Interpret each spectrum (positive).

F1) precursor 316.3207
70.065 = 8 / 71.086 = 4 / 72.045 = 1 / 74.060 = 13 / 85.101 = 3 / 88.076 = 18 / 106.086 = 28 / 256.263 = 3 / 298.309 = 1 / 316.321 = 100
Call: Peaks explained: 106.086 C4H12NO2+, 88.076 C4H10NO+, 74.060 C3H8NO+. Formula C19H41NO2 ([M+H]+), rings plus double bonds: 0. No structure assigned. Observed at 10.0 min.

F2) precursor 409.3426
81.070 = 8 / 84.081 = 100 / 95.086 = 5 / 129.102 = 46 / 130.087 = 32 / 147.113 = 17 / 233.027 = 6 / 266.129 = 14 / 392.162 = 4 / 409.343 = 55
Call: Ion C24H45N2O3+, likely [M+H]+ of C24H44N2O3; structure open. (p = 0.96). Observed at 10.1 min.

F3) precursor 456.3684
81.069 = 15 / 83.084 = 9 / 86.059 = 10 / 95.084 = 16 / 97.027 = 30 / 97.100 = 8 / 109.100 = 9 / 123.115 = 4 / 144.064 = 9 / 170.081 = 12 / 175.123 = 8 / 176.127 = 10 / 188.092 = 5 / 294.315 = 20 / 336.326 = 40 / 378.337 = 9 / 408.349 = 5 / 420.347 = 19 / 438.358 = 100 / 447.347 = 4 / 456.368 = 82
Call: The ion is C26H50NO5+. Another ion of the same compound would help confirm this. (p = 0.96). Observed at 10.1 min.

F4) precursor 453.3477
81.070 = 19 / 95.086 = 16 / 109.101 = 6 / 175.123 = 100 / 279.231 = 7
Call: Peaks explained: 279.231 C18H31O2+, 175.123 C11H15N2+, 95.086 C7H11+, 81.070 C6H9+. Ion formula probably C29H45N2O2+. (p = 0.82). Observed at 10.1 min.

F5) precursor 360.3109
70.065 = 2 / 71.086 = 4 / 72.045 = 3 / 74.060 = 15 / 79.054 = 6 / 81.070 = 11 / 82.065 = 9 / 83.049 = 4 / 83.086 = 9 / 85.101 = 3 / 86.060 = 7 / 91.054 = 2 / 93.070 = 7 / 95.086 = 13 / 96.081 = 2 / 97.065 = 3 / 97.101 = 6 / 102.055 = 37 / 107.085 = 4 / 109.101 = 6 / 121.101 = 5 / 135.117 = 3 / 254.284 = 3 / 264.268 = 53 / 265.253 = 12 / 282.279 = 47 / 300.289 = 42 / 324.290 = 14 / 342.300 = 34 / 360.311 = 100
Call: Main product ions: 342.300 C20H40NO3+, 300.289 C18H38NO2+, 282.279 C18H36NO+, 264.268 C18H34N+, 102.055 C4H8NO2+, 74.060 C3H8NO+. Ion C20H42NO4+, likely [M+H]+ of C20H41NO4; structure open. (p = 0.96). Observed at 10.1 min.
Structure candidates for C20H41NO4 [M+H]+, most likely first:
  [(2S,3S,4R)-2-amino-3,4-dihydroxyoctadecyl] acetate, CCCCCCCCCCCCCCC(O)C(O)C(N)COC(C)=O, p=28%
  other, p=72%

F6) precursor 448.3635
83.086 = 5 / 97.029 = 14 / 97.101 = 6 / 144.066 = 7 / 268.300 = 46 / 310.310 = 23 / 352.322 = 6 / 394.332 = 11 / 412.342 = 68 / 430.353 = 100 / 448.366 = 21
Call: Peaks explained: 430.353 C24H48NO5+, 412.342 C24H46NO4+, 394.332 C24H44NO3+, 310.310 C20H40NO+, 268.300 C18H38N+, 97.029 C5H5O2+. Ion C24H50NO6+, likely [M+H]+ of C24H49NO6; structure open. (p = 0.98). Observed at 10.1 min.
Structure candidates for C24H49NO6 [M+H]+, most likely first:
  CCCCCCCCCCCCCCCC(O)C(C)NC(C=O)C(O)C(O)C(O)CO (in silico), p=10%
  CCCCCCCCCCCCCCCCC(O)CNC(C=O)C(O)C(O)C(O)CO (in silico), p=7%
  CCCCCCCCCCCCCCCC(O)CCNC1C(O)OC(CO)C(O)C1O, p=4%
  other, p=79%

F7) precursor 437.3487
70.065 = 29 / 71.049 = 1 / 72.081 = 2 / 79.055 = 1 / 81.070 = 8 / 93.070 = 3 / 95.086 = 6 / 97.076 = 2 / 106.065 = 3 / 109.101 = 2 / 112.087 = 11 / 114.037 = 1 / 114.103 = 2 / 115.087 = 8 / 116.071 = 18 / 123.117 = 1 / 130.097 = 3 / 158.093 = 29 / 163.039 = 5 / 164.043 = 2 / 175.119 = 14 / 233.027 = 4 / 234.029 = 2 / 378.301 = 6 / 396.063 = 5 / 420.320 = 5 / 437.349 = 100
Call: Main product ions: 175.119 C6H15N4O2+, 158.093 C6H12N3O2+, 116.071 C5H10NO2+, 70.065 C4H8N+. Ion C24H45N4O3+, likely [M+H]+ of C24H44N4O3; structure open. (p = 0.97). Observed at 10.2 min.

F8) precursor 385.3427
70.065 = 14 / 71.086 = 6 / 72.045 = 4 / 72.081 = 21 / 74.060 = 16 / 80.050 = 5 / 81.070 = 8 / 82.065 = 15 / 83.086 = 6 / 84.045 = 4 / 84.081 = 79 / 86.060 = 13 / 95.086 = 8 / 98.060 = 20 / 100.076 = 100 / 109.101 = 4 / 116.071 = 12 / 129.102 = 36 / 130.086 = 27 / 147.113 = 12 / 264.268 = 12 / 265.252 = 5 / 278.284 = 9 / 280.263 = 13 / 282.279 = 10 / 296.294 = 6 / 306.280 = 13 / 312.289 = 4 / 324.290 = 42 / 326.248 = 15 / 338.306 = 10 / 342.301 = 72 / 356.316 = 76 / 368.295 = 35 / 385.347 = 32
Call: Fragments: 356.316 C21H42NO3+, 100.076 C5H10NO+, 84.081 C5H10N+. Ion C22H45N2O3+, likely [M+H]+ of C22H44N2O3; structure open. (p = 0.83). Observed at 10.2 min.

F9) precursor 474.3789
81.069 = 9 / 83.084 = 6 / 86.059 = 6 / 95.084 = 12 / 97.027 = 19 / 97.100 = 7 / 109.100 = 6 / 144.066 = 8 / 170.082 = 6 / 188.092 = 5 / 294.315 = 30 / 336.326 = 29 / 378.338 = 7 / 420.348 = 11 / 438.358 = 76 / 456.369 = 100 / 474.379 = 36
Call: Fragment formulas: 456.369 C26H50NO5+, 438.358 C26H48NO4+, 336.326 C22H42NO+, 294.315 C20H40N+. The ion is C26H52NO6+. (p = 1.00). Observed at 10.2 min.

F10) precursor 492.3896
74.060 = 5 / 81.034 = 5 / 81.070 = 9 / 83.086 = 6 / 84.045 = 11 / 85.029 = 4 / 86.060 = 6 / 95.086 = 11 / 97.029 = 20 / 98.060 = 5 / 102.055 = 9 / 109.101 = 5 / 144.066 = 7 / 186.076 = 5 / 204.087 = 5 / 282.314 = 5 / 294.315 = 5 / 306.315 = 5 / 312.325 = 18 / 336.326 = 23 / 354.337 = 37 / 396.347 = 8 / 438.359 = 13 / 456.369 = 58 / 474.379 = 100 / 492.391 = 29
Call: Fragment formulas: 474.379 C26H52NO6+, 456.369 C26H50NO5+, 354.337 C22H44NO2+, 97.029 C5H5O2+. Ion C26H54NO7+, likely [M+H]+ of C26H53NO7; structure open. (p = 0.97). Observed at 10.3 min.

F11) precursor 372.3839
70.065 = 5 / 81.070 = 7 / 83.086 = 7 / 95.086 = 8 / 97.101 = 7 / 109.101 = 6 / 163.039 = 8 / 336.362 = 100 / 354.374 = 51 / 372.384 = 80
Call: Main product ions: 354.374 C23H48NO+, 336.362 C23H46N+, 95.086 C7H11+, 81.070 C6H9+. Ion C23H50NO2+, likely [M+H]+ of C23H49NO2; structure open. (p = 0.99). Observed at 10.3 min.

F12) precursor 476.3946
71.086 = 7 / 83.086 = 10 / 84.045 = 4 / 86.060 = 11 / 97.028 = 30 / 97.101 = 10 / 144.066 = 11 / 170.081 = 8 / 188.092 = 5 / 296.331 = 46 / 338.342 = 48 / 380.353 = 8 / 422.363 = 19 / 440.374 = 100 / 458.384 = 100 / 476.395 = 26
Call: Fragment formulas: 458.384 C26H52NO5+, 440.374 C26H50NO4+, 338.342 C22H44NO+. Ion C26H54NO6+, likely [M+H]+ of C26H53NO6; structure open. (p = 0.98). Observed at 10.3 min.
Structure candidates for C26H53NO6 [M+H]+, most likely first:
  CCCCCCCCCCCCCCCCCC(O)C(C)NC(C=O)C(O)C(O)C(O)CO (in silico), p=10%
  CCCCCCCCCCCCCCCCCCC(O)CNC(C=O)C(O)C(O)C(O)CO (in silico), p=4%
  other, p=86%

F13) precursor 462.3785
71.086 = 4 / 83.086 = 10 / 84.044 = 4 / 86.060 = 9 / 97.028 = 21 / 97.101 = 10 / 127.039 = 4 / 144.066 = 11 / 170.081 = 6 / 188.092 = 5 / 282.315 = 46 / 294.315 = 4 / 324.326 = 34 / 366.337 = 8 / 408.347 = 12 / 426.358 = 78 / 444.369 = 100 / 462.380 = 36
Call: Ion C25H52NO6+, likely [M+H]+ of C25H51NO6; structure open. Likely class: Organooxygen compounds. (p = 0.84). Observed at 10.4 min.

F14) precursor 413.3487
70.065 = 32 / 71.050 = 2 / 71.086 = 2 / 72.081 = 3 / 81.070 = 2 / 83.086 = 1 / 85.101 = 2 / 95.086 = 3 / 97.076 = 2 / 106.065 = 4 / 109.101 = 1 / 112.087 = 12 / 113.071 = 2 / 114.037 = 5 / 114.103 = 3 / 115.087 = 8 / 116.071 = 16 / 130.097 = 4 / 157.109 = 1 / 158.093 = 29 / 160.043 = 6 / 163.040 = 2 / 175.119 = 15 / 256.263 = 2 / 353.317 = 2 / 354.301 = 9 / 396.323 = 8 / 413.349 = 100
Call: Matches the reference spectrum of C16:0 N-Acyl Arginine. Formula C22H44N4O3, ion [M+H]+, structure CCCCCCCCCCCCCCCC(=O)NC(CCCNC(=N)N)C(=O)O. The spectrum does not place double bonds or branches. Observed at 10.4 min.

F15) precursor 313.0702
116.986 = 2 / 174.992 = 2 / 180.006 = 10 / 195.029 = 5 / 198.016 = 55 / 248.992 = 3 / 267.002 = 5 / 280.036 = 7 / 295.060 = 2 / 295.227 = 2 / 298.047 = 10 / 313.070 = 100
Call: Peaks explained: 295.060 C17H11O5+, 195.029 C9H7O5+. The ion is C17H13O6+. (p = 0.97). Observed at 10.4 min.

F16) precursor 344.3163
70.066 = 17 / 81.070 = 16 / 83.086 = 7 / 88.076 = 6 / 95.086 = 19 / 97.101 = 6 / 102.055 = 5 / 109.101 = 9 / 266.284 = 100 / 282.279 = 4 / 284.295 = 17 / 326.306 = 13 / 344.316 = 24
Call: Assigned ions: 326.306 C20H40NO2+, 284.295 C18H38NO+, 266.284 C18H36N+, 95.086 C7H11+, 81.070 C6H9+, 70.066 C4H8N+. Lipid Cer 20:0;O2 (C20H41NO3, [M+H]+); chains and positions are not fixed. (p = 0.96). Observed at 10.5 min.

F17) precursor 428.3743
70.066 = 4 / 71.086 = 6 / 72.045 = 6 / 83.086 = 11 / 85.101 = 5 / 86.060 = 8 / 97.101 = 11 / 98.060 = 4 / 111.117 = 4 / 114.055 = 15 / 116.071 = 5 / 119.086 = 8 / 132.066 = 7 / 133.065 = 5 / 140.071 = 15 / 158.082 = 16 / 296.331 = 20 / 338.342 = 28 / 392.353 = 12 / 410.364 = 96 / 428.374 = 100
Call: Main product ions: 410.364 C25H48NO3+, 338.342 C22H44NO+. The ion is C25H50NO4+. (p = 0.99). Observed at 10.5 min.

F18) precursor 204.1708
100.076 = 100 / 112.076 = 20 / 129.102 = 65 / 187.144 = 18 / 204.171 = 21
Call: Fragments: 187.144 C9H19N2O2+, 129.102 C6H13N2O+, 112.076 C6H10NO+, 100.076 C5H10NO+. Ion C9H22N3O2+, likely [M+H]+ of C9H21N3O2; structure open. (p = 0.85). Observed at 10.6 min.

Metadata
Organism or sample type: Penicillium
Instrument: Q Exactive
Sample: time: 1 week; extract: methanol-water (1:1); material: fungal Mycelia; method: Scherzo column, positive ESI, Q Exactive
Study: Tomato Endophyte Positive Mode
